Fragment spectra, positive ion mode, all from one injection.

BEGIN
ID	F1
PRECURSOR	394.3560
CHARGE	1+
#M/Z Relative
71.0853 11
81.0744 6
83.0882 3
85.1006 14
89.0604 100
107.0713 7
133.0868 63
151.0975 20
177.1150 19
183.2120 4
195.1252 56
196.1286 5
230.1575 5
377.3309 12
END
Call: Likely formula C21H44O5 ([M+NH4]+, ion C21H48NO5+). Likely class: Organooxygen compounds. Eluted at 7.7 min.
Ranked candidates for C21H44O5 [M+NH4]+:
  2-[2-[2-(2-tridecoxyethoxy)ethoxy]ethoxy]ethanol, CCCCCCCCCCCCCOCCOCCOCCOCCO, p=0.13
  2-[2-[2-(2-tridecan-7-yloxyethoxy)ethoxy]ethoxy]ethanol, CCCCCCC(CCCCCC)OCCOCCOCCOCCO, p=0.06
  CCCCCCCCCCCC(C)OCCOCCOCCOCCO (in silico), p=0.04
  not listed, p=0.77
Annotated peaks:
  71.0853: C5H11+
  85.1006: C6H13+
  107.0713: C4H11O3+
  151.0975: C6H15O4+
  377.3309: C21H45O5+ loss of NH3

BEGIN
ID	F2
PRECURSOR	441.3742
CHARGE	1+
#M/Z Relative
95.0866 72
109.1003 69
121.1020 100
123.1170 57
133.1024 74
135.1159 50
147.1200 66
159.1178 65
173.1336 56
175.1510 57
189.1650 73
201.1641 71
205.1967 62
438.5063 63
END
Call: Ion formula C30H49O2+; adduct and structure open. Eluted at 8.3 min.
Ranked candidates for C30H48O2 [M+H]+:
  22-Hydoxy-2-hopen-1-one, CC(C)(O)C1CCC2(C)C1CCC1(C)C2CCC2C3(C)C(=O)C=CC(C)(C)C3CCC21C, p=0.09
  Soyaspongenol C, CC1(C)C=CC2(C)CCC3(C)C(=CCC4C5(C)CCC(O)C(C)(CO)C5CCC43C)C2C1, p=0.05
  not listed, p=0.86
Annotated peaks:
  95.0866: C7H11+
  109.1003: C8H13+
  121.1020: C9H13+
  123.1170: C9H15+
  133.1024: C10H13+
  135.1159: C10H15+
  159.1178: C12H15+
  173.1336: C13H17+
  189.1650: C14H21+
  201.1641: C15H21+
  205.1967: C15H25+

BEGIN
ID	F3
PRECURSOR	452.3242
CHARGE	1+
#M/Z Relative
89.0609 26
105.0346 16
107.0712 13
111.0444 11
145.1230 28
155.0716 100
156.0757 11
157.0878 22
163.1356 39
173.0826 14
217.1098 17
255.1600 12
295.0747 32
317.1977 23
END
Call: Ion formula C22H46NO8+; adduct and structure open. Eluted at 6.7 min.
Annotated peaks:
  89.0609: C4H9O2+
  105.0346: C7H5O+
  107.0712: C4H11O3+
  111.0444: C6H7O2+
  145.1230: C8H17O2+
  155.0716: C8H11O3+
  157.0878: C8H13O3+
  173.0826: C8H13O4+

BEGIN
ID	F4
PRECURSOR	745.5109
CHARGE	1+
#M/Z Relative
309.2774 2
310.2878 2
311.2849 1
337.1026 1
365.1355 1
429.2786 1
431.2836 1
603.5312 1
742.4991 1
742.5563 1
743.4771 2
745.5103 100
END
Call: Likely formula C38H74O12 ([M+Na]+, ion C38H74NaO12+). This ion alone may not settle the call. Eluted at 8.5 min.
Annotated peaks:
  429.2786: C21H42NaO7+
  745.5103: precursor

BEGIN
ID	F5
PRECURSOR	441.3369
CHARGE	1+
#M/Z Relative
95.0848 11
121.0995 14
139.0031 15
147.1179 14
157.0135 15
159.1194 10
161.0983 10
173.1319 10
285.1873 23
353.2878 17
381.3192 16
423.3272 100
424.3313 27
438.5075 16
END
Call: Ion formula C29H45O3+; adduct and structure open. Eluted at 8.3 min.
Annotated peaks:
  95.0848: C7H11+
  147.1179: C11H15+
  173.1319: C13H17+
  285.1873: C19H25O2+
  353.2878: C25H37O+ loss of C4H8O2
  381.3192: C27H41O+ loss of C2H4O2
  423.3272: C29H43O2+ loss of H2O

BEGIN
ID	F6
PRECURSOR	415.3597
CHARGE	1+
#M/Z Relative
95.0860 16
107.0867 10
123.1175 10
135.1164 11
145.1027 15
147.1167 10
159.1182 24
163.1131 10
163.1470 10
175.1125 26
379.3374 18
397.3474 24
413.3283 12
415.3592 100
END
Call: Best ion formula, uncertain: C28H47O2+. Eluted at 9.2 min.
Ranked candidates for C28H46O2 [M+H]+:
  CC(CCCC(C)(C)C)C1CCC2C3C(=O)C=C4CC(O)CCC4(C)C3CCC12C, p=0.15
  CC(C)=C(C)CCC(C)C1C(O)CC2C3CC=C4CC(O)CCC4(C)C3CCC21C, p=0.04
  not listed, p=0.81
Annotated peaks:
  95.0860: C7H11+
  107.0867: C8H11+
  123.1175: C9H15+
  135.1164: C10H15+
  145.1027: C11H13+
  147.1167: C11H15+
  159.1182: C12H15+
  163.1131: C11H15O+
  163.1470: C12H19+
  175.1125: C12H15O+
  379.3374: C28H43+ loss of 2 H2O
  397.3474: C28H45O+ loss of H2O
  415.3592: precursor

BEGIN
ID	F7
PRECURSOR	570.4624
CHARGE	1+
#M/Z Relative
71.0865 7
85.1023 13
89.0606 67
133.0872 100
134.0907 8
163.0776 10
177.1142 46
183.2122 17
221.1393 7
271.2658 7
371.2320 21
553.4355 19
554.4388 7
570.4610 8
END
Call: Likely formula C29H60O9 ([M+NH4]+, ion C29H64NO9+). Eluted at 7.6 min.
Ranked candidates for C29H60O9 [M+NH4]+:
  CCCCCCCCCCCC(C)OCCOCCOCCOCCOCCOCCOCCOCCO, p=0.26
  CCCCCCCCCCCCCOCCOCCOCCOCCOCCOCCOCCOCCO, p=0.14
  CCCCCCCCCCC(CC)OCCOCCOCCOCCOCCOCCOCCOCCO (in silico), p=0.04
  CCCCCCC(CCCCCC)OCCOCCOCCOCCOCCOCCOCCOCCO (in silico), p=0.03
  not listed, p=0.53
Annotated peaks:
  71.0865: C5H11+
  85.1023: C6H13+
  89.0606: C4H9O2+
  133.0872: C6H13O3+
  163.0776: C10H11O2+
  177.1142: C8H17O4+
  183.2122: C13H27+
  221.1393: C10H21O5+
  271.2658: C17H35O2+
  371.2320: C16H35O9+
  553.4355: C29H61O9+ loss of NH3
  570.4610: precursor

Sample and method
Species: Homo sapiens
Instrument: maXis
Preparation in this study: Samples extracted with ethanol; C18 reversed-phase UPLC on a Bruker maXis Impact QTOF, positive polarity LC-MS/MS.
Clinical group: healthy late preterm infant
Material: oral cavity swab
Method: C18 RP-UPLC maXis Impact positive mode
Repository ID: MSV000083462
